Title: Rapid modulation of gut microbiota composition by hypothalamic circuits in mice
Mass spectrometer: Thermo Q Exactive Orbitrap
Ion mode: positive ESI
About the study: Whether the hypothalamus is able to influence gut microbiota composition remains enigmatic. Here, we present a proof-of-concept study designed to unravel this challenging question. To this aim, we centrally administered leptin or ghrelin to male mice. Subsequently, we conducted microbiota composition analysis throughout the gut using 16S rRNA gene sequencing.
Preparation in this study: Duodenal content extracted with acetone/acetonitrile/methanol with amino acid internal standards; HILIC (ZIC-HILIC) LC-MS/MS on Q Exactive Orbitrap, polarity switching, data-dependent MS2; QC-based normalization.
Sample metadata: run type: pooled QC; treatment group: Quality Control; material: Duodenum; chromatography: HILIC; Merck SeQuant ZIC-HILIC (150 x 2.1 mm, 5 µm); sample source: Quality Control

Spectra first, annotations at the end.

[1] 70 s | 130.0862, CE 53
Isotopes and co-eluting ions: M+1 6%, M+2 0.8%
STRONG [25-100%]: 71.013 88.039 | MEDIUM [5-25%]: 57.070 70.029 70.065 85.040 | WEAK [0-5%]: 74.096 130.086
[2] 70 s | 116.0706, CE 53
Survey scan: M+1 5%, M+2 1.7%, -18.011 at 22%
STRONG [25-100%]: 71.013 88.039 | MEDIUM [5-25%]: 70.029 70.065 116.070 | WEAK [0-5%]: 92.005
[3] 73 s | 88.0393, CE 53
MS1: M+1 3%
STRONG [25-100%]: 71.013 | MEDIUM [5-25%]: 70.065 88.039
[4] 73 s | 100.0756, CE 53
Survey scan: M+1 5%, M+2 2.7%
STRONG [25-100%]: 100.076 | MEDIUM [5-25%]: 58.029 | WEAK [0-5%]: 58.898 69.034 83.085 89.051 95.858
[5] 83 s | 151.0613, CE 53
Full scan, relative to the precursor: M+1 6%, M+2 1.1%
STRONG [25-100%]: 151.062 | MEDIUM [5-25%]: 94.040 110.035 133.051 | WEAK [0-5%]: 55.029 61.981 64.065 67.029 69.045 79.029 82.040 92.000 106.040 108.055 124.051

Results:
1 (130.0862): C6H12NO2+; most likely C6H11NO2 as [M+H]+. No structure assigned. Estimated probability 0.95.
Possible structures for C6H11NO2 [M+H]+ (probability): CC(C)NC(=O)C=CO (in silico): 9% | 3-propoxyprop-2-enamide, CCCOC=CC(N)=O: 3% | 3-hydroxy-N-propylprop-2-enamide, CCCNC(=O)C=CO: 3% | other: 85%
Assigned peaks: 130.086: precursor | 88.039: C3H6NO2+ | 74.096: C4H12N+ | 71.013: C3H3O2+ | 70.065: C4H8N+ | 70.029: C3H4NO+ | 57.070: C4H9+
2 (116.0706): C5H10NO2+; most likely C5H9NO2 as [M+H]+. No structure assigned. Estimated probability 0.97.
Assigned peaks: 116.070: precursor | 88.039: C3H6NO2+ | 71.013: C3H3O2+ | 70.065: C4H8N+ | 70.029: C3H4NO+
3 (88.0393): Ion formula C3H6NO2+; adduct and structure open. Estimated probability 1.00.
Assigned peaks: 88.039: precursor | 71.013: C3H3O2+
4 (100.0756): Ion formula C5H10NO+; adduct and structure open. Estimated probability 0.99.
Assigned peaks: 100.076: precursor | 69.034: C4H5O+ | 58.029: C2H4NO+
5 (151.0613): Level 3: related to the [M+H]+ ion of Hypoxanthine, O=c1[nH]cnc2[nH]cnc12, with +CH2 (+14.0157 Da). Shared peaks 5, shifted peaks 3. Formula C6H6N4O, [M+H]+. The formula is firmer than the structure.
Assigned peaks: 151.062: precursor | 133.051: C6H5N4+ | 124.051: C5H6N3O+ | 110.035: C4H4N3O+ | 108.055: C5H6N3+ | 106.040: C5H4N3+ | 94.040: C4H4N3+ | 82.040: C3H4N3+ | 79.029: C4H3N2+ | 69.045: C3H5N2+ | 67.029: C3H3N2+ | 55.029: C2H3N2+
